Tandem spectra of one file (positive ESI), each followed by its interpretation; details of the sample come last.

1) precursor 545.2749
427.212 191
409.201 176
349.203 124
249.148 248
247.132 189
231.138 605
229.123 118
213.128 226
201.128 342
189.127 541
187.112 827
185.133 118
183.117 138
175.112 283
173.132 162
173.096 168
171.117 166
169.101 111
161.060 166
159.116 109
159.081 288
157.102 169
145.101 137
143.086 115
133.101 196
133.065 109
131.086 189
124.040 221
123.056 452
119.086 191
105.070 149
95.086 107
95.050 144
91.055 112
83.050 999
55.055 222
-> Ion formula C30H41O9+; adduct and structure open. Energy setting: 27.5.
Annotated peaks: 55.055: C4H7+; 83.050: C5H7O+; 91.055: C7H7+; 95.050: C6H7O+; 95.086: C7H11+; 105.070: C8H9+; 119.086: C9H11+; 131.086: C10H11+; 133.065: C9H9O+; 133.101: C10H13+; 143.086: C11H11+; 145.101: C11H13+; 157.102: C12H13+; 159.081: C11H11O+; 159.116: C12H15+; 161.060: C10H9O2+; 169.101: C13H13+; 171.117: C13H15+; 173.096: C12H13O+; 173.132: C13H17+; 175.112: C12H15O+; 183.117: C14H15+; 185.133: C14H17+; 187.112: C13H15O+; 189.127: C13H17O+; 201.128: C14H17O+; 213.128: C15H17O+; 229.123: C15H17O2+; 231.138: C15H19O2+; 249.148: C15H21O3+; 427.212: C25H31O6+

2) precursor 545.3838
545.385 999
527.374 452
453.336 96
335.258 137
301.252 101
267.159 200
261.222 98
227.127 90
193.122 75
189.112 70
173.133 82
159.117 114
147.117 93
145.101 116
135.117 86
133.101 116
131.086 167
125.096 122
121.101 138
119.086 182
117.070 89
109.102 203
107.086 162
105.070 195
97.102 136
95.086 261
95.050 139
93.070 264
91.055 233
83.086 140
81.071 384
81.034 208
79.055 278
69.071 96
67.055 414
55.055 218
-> Ion formula C33H53O6+; adduct and structure open. Energy setting: 27.5.
Annotated peaks: 55.055: C4H7+; 67.055: C5H7+; 69.071: C5H9+; 79.055: C6H7+; 81.034: C5H5O+; 81.071: C6H9+; 83.086: C6H11+; 91.055: C7H7+; 93.070: C7H9+; 95.050: C6H7O+; 95.086: C7H11+; 97.102: C7H13+; 105.070: C8H9+; 107.086: C8H11+; 109.102: C8H13+; 117.070: C9H9+; 119.086: C9H11+; 121.101: C9H13+; 125.096: C8H13O+; 131.086: C10H11+; 133.101: C10H13+; 135.117: C10H15+; 145.101: C11H13+; 147.117: C11H15+; 159.117: C12H15+; 173.133: C13H17+; 189.112: C9H17O4+; 193.122: C12H17O2+; 227.127: C12H19O4+; 261.222: C18H29O+; 267.159: C15H23O4+; 335.258: C21H35O3+; 527.374: C33H51O5+ (H2O lost); 545.385: C33H53O6+ (precursor)

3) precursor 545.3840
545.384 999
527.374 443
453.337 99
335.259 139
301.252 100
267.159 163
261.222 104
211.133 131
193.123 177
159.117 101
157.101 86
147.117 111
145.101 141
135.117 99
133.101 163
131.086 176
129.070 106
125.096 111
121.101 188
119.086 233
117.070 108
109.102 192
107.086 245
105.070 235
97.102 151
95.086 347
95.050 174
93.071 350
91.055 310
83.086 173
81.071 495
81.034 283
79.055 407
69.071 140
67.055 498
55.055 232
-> Ion formula C33H53O6+; adduct and structure open. Energy setting: 27.5.
Annotated peaks: 55.055: C4H7+; 67.055: C5H7+; 69.071: C5H9+; 79.055: C6H7+; 81.034: C5H5O+; 81.071: C6H9+; 83.086: C6H11+; 91.055: C7H7+; 93.071: C7H9+; 95.050: C6H7O+; 95.086: C7H11+; 97.102: C7H13+; 105.070: C8H9+; 107.086: C8H11+; 109.102: C8H13+; 117.070: C9H9+; 119.086: C9H11+; 121.101: C9H13+; 125.096: C8H13O+; 129.070: C10H9+; 131.086: C10H11+; 133.101: C10H13+; 135.117: C10H15+; 145.101: C11H13+; 147.117: C11H15+; 157.101: C12H13+; 159.117: C12H15+; 193.123: C12H17O2+; 211.133: C12H19O3+; 261.222: C18H29O+; 267.159: C15H23O4+; 301.252: C21H33O+; 335.259: C21H35O3+; 453.337: C30H45O3+ (C3H8O3 lost); 527.374: C33H51O5+ (H2O lost); 545.384: C33H53O6+ (precursor)

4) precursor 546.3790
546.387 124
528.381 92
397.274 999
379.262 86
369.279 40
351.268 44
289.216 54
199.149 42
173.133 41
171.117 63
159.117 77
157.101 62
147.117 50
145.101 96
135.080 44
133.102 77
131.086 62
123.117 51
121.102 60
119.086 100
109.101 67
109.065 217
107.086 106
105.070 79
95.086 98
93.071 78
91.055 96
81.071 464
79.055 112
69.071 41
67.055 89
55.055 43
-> C32H52NO6+; most likely C32H48O6 as [M+NH4]+. No structure assigned. Energy setting: 27.5.
Annotated peaks: 55.055: C4H7+; 67.055: C5H7+; 69.071: C5H9+; 79.055: C6H7+; 81.071: C6H9+; 91.055: C7H7+; 93.071: C7H9+; 95.086: C7H11+; 105.070: C8H9+; 107.086: C8H11+; 109.065: C7H9O+; 109.101: C8H13+; 119.086: C9H11+; 121.102: C9H13+; 123.117: C9H15+; 131.086: C10H11+; 133.102: C10H13+; 135.080: C9H11O+; 145.101: C11H13+; 147.117: C11H15+; 157.101: C12H13+; 159.117: C12H15+; 171.117: C13H15+; 173.133: C13H17+; 199.149: C15H19+; 397.274: C26H37O3+

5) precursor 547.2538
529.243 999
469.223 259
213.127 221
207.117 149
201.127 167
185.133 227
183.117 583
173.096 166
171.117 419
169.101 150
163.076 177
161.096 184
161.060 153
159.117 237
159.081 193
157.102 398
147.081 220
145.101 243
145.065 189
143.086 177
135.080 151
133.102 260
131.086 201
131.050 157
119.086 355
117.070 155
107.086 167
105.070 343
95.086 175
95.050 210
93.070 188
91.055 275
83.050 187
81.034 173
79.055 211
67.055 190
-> Ion formula C29H39O10+; adduct and structure open. Energy setting: 27.5.
Annotated peaks: 67.055: C5H7+; 79.055: C6H7+; 81.034: C5H5O+; 83.050: C5H7O+; 91.055: C7H7+; 93.070: C7H9+; 95.050: C6H7O+; 95.086: C7H11+; 105.070: C8H9+; 107.086: C8H11+; 117.070: C9H9+; 119.086: C9H11+; 131.050: C9H7O+; 131.086: C10H11+; 133.102: C10H13+; 135.080: C9H11O+; 143.086: C11H11+; 145.065: C10H9O+; 145.101: C11H13+; 147.081: C10H11O+; 157.102: C12H13+; 159.081: C11H11O+; 159.117: C12H15+; 161.060: C10H9O2+; 161.096: C11H13O+; 163.076: C10H11O2+; 169.101: C13H13+; 171.117: C13H15+; 173.096: C12H13O+; 183.117: C14H15+; 185.133: C14H17+; 207.117: C16H15+; 469.223: C27H33O7+ (C2H6O3 lost); 529.243: C29H37O9+ (H2O lost)

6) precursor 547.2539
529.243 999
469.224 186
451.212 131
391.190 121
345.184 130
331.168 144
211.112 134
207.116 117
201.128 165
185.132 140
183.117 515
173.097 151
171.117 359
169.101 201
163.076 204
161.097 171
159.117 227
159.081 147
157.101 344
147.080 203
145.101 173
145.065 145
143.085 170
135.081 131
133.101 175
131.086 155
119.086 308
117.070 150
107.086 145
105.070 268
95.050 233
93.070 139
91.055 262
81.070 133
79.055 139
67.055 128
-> Ion formula C29H39O10+; adduct and structure open. Energy setting: 27.5.
Annotated peaks: 67.055: C5H7+; 79.055: C6H7+; 81.070: C6H9+; 91.055: C7H7+; 93.070: C7H9+; 95.050: C6H7O+; 105.070: C8H9+; 107.086: C8H11+; 117.070: C9H9+; 119.086: C9H11+; 131.086: C10H11+; 133.101: C10H13+; 135.081: C9H11O+; 143.085: C11H11+; 145.065: C10H9O+; 145.101: C11H13+; 147.080: C10H11O+; 157.101: C12H13+; 159.081: C11H11O+; 159.117: C12H15+; 161.097: C11H13O+; 163.076: C10H11O2+; 169.101: C13H13+; 171.117: C13H15+; 173.097: C12H13O+; 183.117: C14H15+; 185.132: C14H17+; 201.128: C14H17O+; 207.116: C16H15+; 211.112: C15H15O+; 451.212: C27H31O6+ (C2H8O4 lost); 469.224: C27H33O7+ (C2H6O3 lost); 529.243: C29H37O9+ (H2O lost)

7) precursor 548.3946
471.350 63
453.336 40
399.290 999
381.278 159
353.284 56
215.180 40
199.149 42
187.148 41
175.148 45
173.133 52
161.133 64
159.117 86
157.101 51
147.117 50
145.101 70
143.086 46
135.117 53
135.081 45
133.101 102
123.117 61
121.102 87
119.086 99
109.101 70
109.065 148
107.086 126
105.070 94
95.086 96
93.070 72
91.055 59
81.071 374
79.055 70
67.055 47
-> C32H54NO6+; most likely C32H50O6 as [M+NH4]+. No structure assigned. Energy setting: 27.5.
Annotated peaks: 67.055: C5H7+; 79.055: C6H7+; 81.071: C6H9+; 91.055: C7H7+; 93.070: C7H9+; 95.086: C7H11+; 105.070: C8H9+; 107.086: C8H11+; 109.065: C7H9O+; 109.101: C8H13+; 119.086: C9H11+; 121.102: C9H13+; 123.117: C9H15+; 133.101: C10H13+; 135.081: C9H11O+; 135.117: C10H15+; 143.086: C11H11+; 145.101: C11H13+; 147.117: C11H15+; 157.101: C12H13+; 159.117: C12H15+; 161.133: C12H17+; 173.133: C13H17+; 175.148: C13H19+; 187.148: C14H19+; 199.149: C15H19+; 215.180: C16H23+; 353.284: C25H37O+; 399.290: C26H39O3+; 453.336: C30H45O3+ (C2H9NO3 lost)

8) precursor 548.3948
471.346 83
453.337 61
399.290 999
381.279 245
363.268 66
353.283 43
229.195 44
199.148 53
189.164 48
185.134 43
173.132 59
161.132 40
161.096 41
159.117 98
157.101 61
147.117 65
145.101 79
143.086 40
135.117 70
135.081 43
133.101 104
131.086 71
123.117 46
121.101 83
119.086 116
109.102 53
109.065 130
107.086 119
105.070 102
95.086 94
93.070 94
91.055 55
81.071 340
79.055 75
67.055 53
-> C32H54NO6+; most likely C32H50O6 as [M+NH4]+. No structure assigned. Energy setting: 27.5.
Annotated peaks: 67.055: C5H7+; 79.055: C6H7+; 81.071: C6H9+; 91.055: C7H7+; 93.070: C7H9+; 95.086: C7H11+; 105.070: C8H9+; 107.086: C8H11+; 109.065: C7H9O+; 109.102: C8H13+; 119.086: C9H11+; 121.101: C9H13+; 123.117: C9H15+; 131.086: C10H11+; 133.101: C10H13+; 135.081: C9H11O+; 135.117: C10H15+; 143.086: C11H11+; 145.101: C11H13+; 147.117: C11H15+; 157.101: C12H13+; 159.117: C12H15+; 161.096: C11H13O+; 161.132: C12H17+; 173.132: C13H17+; 185.134: C14H17+; 189.164: C14H21+; 199.148: C15H19+; 229.195: C17H25+; 399.290: C26H39O3+; 453.337: C30H45O3+ (C2H9NO3 lost)

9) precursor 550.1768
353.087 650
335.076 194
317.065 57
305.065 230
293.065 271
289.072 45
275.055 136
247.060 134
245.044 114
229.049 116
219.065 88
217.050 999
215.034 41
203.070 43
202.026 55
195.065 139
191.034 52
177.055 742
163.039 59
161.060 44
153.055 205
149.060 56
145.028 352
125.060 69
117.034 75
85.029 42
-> C22H32NO15+; most likely C22H28O15 as [M+NH4]+. No structure assigned. Energy setting: 27.5.
Annotated peaks: 85.029: C4H5O2+; 117.034: C8H5O+; 125.060: C7H9O2+; 145.028: C9H5O2+; 149.060: C9H9O2+; 153.055: C8H9O3+; 161.060: C10H9O2+; 163.039: C9H7O3+; 177.055: C10H9O3+; 191.034: C10H7O4+; 195.065: C10H11O4+; 215.034: C12H7O4+; 217.050: C12H9O4+; 219.065: C12H11O4+; 229.049: C13H9O4+; 245.044: C13H9O5+; 247.060: C13H11O5+; 275.055: C14H11O6+; 289.072: C15H13O6+; 293.065: C14H13O7+; 353.087: C16H17O9+

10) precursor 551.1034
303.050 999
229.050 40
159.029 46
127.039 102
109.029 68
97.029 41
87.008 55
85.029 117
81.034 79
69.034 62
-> [M+H]+ of Quercetin 3-O-malonylglucoside (C24H22O15); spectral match. O=C(O)CC(=O)OCC1OC(Oc2c(-c3ccc(O)c(O)c3)oc3cc(O)cc(O)c3c2=O)C(O)C(O)C1O A positional isomer or stereoisomer could give the same spectrum. Class: Phenylpropanoids and polyketides / Flavonoids. Energy setting: 27.5.
Annotated peaks: 69.034: C4H5O+; 81.034: C5H5O+; 85.029: C4H5O2+; 87.008: C3H3O3+; 97.029: C5H5O2+; 109.029: C6H5O2+; 127.039: C6H7O3+; 159.029: C6H7O5+; 229.050: C13H9O4+; 303.050: C15H11O7+

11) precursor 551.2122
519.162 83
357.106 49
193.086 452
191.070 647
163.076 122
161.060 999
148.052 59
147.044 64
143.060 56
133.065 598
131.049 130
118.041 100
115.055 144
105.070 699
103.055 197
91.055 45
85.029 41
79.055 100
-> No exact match. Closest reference: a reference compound, COc1ccc(C(OC2OC(CO)C(O)C(O)C2O)C(CO)Oc2ccc(C=CCO)cc2OC)cc1O ([M+H-H2O]+ 521.2017), shifted by +30.0106 (+CH2O). That gives C27H35O12+. The scaffold is a hypothesis. Energy setting: 27.5.
Annotated peaks: 79.055: C6H7+; 85.029: C4H5O2+; 91.055: C7H7+; 103.055: C8H7+; 105.070: C8H9+; 115.055: C9H7+; 131.049: C9H7O+; 133.065: C9H9O+; 147.044: C9H7O2+; 161.060: C10H9O2+; 163.076: C10H11O2+; 191.070: C11H11O3+; 193.086: C11H13O3+

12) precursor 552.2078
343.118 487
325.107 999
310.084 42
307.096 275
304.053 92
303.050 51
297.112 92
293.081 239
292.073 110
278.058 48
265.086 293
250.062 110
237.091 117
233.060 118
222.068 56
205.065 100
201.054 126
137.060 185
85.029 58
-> C26H34NO12+; most likely C26H30O12 as [M+NH4]+. No structure assigned. Energy setting: 27.5.
Annotated peaks: 85.029: C4H5O2+; 137.060: C8H9O2+; 201.054: C12H9O3+; 205.065: C15H9O+; 233.060: C16H9O2+; 237.091: C16H13O2+; 250.062: C16H10O3+•; 265.086: C17H13O3+; 292.073: C18H12O4+•; 293.081: C18H13O4+; 297.112: C18H17O4+; 303.050: C15H11O7+; 325.107: C19H17O5+; 343.118: C19H19O6+
Ranked candidates for C26H30O12 [M+NH4]+: COc1cc(C2Oc3c(OC)cc(C=CC(=O)OC4OC(CO)C(O)C(O)C4O)cc3C2CO)ccc1O (in silico), p=6%; Aegineoside, COc1cc(C2Oc3c(OC)cc(C=CC(=O)O)cc3C2CO)ccc1OC1OC(CO)C(O)C(O)C1O, p=4%; not listed, p=90%

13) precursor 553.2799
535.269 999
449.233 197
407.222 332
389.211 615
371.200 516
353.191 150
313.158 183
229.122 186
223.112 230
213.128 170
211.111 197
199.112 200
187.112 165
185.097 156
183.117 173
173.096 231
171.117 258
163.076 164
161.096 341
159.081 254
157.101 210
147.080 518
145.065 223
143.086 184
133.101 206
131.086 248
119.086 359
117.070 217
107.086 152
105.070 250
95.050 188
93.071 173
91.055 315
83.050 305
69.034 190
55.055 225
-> Ion formula C32H41O8+; adduct and structure open. Energy setting: 27.5.
Annotated peaks: 55.055: C4H7+; 69.034: C4H5O+; 83.050: C5H7O+; 91.055: C7H7+; 93.071: C7H9+; 95.050: C6H7O+; 105.070: C8H9+; 107.086: C8H11+; 117.070: C9H9+; 119.086: C9H11+; 131.086: C10H11+; 133.101: C10H13+; 143.086: C11H11+; 145.065: C10H9O+; 147.080: C10H11O+; 157.101: C12H13+; 159.081: C11H11O+; 161.096: C11H13O+; 163.076: C10H11O2+; 171.117: C13H15+; 173.096: C12H13O+; 183.117: C14H15+; 185.097: C13H13O+; 187.112: C13H15O+; 199.112: C14H15O+; 211.111: C15H15O+; 213.128: C15H17O+; 223.112: C16H15O+; 371.200: C26H27O2+; 389.211: C26H29O3+; 407.222: C26H31O4+; 449.233: C28H33O5+; 535.269: C32H39O7+ (H2O lost)

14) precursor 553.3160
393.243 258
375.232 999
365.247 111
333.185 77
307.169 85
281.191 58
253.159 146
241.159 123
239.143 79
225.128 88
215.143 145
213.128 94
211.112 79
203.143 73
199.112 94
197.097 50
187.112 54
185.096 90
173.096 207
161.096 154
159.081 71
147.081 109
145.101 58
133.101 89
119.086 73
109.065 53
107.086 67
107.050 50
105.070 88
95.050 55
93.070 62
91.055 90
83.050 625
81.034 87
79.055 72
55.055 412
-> Ion formula C33H45O7+; adduct and structure open. Energy setting: 27.5.
Annotated peaks: 55.055: C4H7+; 79.055: C6H7+; 81.034: C5H5O+; 83.050: C5H7O+; 91.055: C7H7+; 93.070: C7H9+; 95.050: C6H7O+; 105.070: C8H9+; 107.050: C7H7O+; 107.086: C8H11+; 109.065: C7H9O+; 119.086: C9H11+; 133.101: C10H13+; 145.101: C11H13+; 147.081: C10H11O+; 159.081: C11H11O+; 161.096: C11H13O+; 173.096: C12H13O+; 185.096: C13H13O+; 187.112: C13H15O+; 197.097: C14H13O+; 199.112: C14H15O+; 203.143: C14H19O+; 211.112: C15H15O+; 213.128: C15H17O+; 215.143: C15H19O+; 225.128: C16H17O+; 239.143: C17H19O+; 241.159: C17H21O+; 253.159: C18H21O+; 281.191: C20H25O+; 333.185: C23H25O2+; 375.232: C26H31O2+; 393.243: C26H33O3+
Ranked candidates: CC=C(C)C(=O)OC1CC(OC(C)=O)C2(C)C3C(OCC13C)C(O)C1(C)C3=CCC(c4ccoc4)C3(C)CCC12 as [M+H]+, p=7%; CC(=O)OC1CC(OC(=O)C=C(C)C)C2(C)C3C(OCC13C)C(O)C1(C)C3=CCC(C4COC(=O)C4)C3(C)CCC12 as [M+H-H2O]+, p=4%; CC(=O)OC1CC(OC(=O)C=C(C)C)C2(C)C3C(OCC13C)C(O)C1(C)C3=CCC(c4ccoc4)C3(C)CCC12 as [M+H]+, p=3%; not listed, p=86%

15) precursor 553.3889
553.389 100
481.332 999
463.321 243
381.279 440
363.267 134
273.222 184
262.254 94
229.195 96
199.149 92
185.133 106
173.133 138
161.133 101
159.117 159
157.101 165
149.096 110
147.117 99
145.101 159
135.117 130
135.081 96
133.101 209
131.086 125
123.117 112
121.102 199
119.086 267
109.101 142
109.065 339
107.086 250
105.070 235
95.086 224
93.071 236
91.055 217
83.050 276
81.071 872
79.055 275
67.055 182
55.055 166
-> Ion formula C35H53O5+; adduct and structure open. Class: Prenol lipids. Energy setting: 27.5.
Annotated peaks: 55.055: C4H7+; 67.055: C5H7+; 79.055: C6H7+; 81.071: C6H9+; 83.050: C5H7O+; 91.055: C7H7+; 93.071: C7H9+; 95.086: C7H11+; 105.070: C8H9+; 107.086: C8H11+; 109.065: C7H9O+; 109.101: C8H13+; 119.086: C9H11+; 121.102: C9H13+; 123.117: C9H15+; 131.086: C10H11+; 133.101: C10H13+; 135.081: C9H11O+; 135.117: C10H15+; 145.101: C11H13+; 147.117: C11H15+; 149.096: C10H13O+; 157.101: C12H13+; 159.117: C12H15+; 161.133: C12H17+; 173.133: C13H17+; 185.133: C14H17+; 199.149: C15H19+; 229.195: C17H25+; 273.222: C19H29O+; 381.279: C26H37O2+; 463.321: C31H43O3+ (C4H10O2 lost); 481.332: C31H45O4+ (C4H8O lost); 553.389: C35H53O5+ (precursor)

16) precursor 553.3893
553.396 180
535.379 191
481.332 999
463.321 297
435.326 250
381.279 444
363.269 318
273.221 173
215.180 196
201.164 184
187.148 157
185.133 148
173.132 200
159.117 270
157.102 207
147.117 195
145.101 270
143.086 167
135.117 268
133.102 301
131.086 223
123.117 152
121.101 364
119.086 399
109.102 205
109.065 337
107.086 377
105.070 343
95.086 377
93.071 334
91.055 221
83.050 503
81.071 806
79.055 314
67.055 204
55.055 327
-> Ion formula C35H53O5+; adduct and structure open. Class: Prenol lipids. Energy setting: 27.5.
Annotated peaks: 55.055: C4H7+; 67.055: C5H7+; 79.055: C6H7+; 81.071: C6H9+; 83.050: C5H7O+; 91.055: C7H7+; 93.071: C7H9+; 95.086: C7H11+; 105.070: C8H9+; 107.086: C8H11+; 109.065: C7H9O+; 109.102: C8H13+; 119.086: C9H11+; 121.101: C9H13+; 123.117: C9H15+; 131.086: C10H11+; 133.102: C10H13+; 135.117: C10H15+; 143.086: C11H11+; 145.101: C11H13+; 147.117: C11H15+; 157.102: C12H13+; 159.117: C12H15+; 173.132: C13H17+; 185.133: C14H17+; 187.148: C14H19+; 201.164: C15H21+; 215.180: C16H23+; 273.221: C19H29O+; 363.269: C26H35O+; 381.279: C26H37O2+; 435.326: C30H43O2+; 463.321: C31H43O3+ (C4H10O2 lost); 481.332: C31H45O4+ (C4H8O lost); 535.379: C35H51O4+ (H2O lost); 553.396: C35H53O5+ (precursor)

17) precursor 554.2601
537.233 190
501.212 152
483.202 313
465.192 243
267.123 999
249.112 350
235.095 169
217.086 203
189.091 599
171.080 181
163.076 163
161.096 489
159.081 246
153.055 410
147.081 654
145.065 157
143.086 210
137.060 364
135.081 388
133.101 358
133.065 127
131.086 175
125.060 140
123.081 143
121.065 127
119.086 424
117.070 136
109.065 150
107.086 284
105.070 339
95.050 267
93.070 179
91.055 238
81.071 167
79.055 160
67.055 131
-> C27H40NO11+; most likely C27H36O11 as [M+NH4]+. No structure assigned. Energy setting: 27.5.
Annotated peaks: 67.055: C5H7+; 79.055: C6H7+; 81.071: C6H9+; 91.055: C7H7+; 93.070: C7H9+; 95.050: C6H7O+; 105.070: C8H9+; 107.086: C8H11+; 109.065: C7H9O+; 117.070: C9H9+; 119.086: C9H11+; 121.065: C8H9O+; 123.081: C8H11O+; 125.060: C7H9O2+; 131.086: C10H11+; 133.065: C9H9O+; 133.101: C10H13+; 135.081: C9H11O+; 137.060: C8H9O2+; 143.086: C11H11+; 145.065: C10H9O+; 147.081: C10H11O+; 153.055: C8H9O3+; 159.081: C11H11O+; 161.096: C11H13O+; 163.076: C10H11O2+; 171.080: C12H11O+; 189.091: C12H13O2+; 217.086: C13H13O3+; 249.112: C14H17O4+; 267.123: C14H19O5+; 465.192: C27H29O7+ (H11NO4 lost); 483.202: C27H31O8+ (H9NO3 lost); 501.212: C27H33O9+ (2 H2O + NH3 lost); 537.233: C27H37O11+ (NH3 lost)

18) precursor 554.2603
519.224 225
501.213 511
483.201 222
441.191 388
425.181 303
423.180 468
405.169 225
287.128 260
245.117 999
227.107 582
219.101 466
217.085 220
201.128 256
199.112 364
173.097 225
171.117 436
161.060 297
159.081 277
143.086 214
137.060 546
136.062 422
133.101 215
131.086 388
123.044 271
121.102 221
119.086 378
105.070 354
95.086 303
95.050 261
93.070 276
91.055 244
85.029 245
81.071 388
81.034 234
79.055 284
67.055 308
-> Ion formula C27H40NO11+; adduct and structure open. Energy setting: 27.5.
Annotated peaks: 67.055: C5H7+; 79.055: C6H7+; 81.034: C5H5O+; 81.071: C6H9+; 85.029: C4H5O2+; 91.055: C7H7+; 93.070: C7H9+; 95.050: C6H7O+; 95.086: C7H11+; 105.070: C8H9+; 119.086: C9H11+; 121.102: C9H13+; 123.044: C7H7O2+; 131.086: C10H11+; 133.101: C10H13+; 137.060: C8H9O2+; 143.086: C11H11+; 159.081: C11H11O+; 161.060: C10H9O2+; 171.117: C13H15+; 173.097: C12H13O+; 199.112: C14H15O+; 201.128: C14H17O+; 227.107: C15H15O2+; 245.117: C15H17O3+; 423.180: C25H27O6+; 425.181: C21H29O9+; 441.191: C25H29O7+; 501.213: C27H33O9+ (2 H2O + NH3 lost); 519.224: C27H35O10+ (H2O + NH3 lost)

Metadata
Study organism: Melia azedarach
Acquired on: Q Exactive
Title: Reference metabolome of Melia azedarach, several tissues, redundant spectra removed
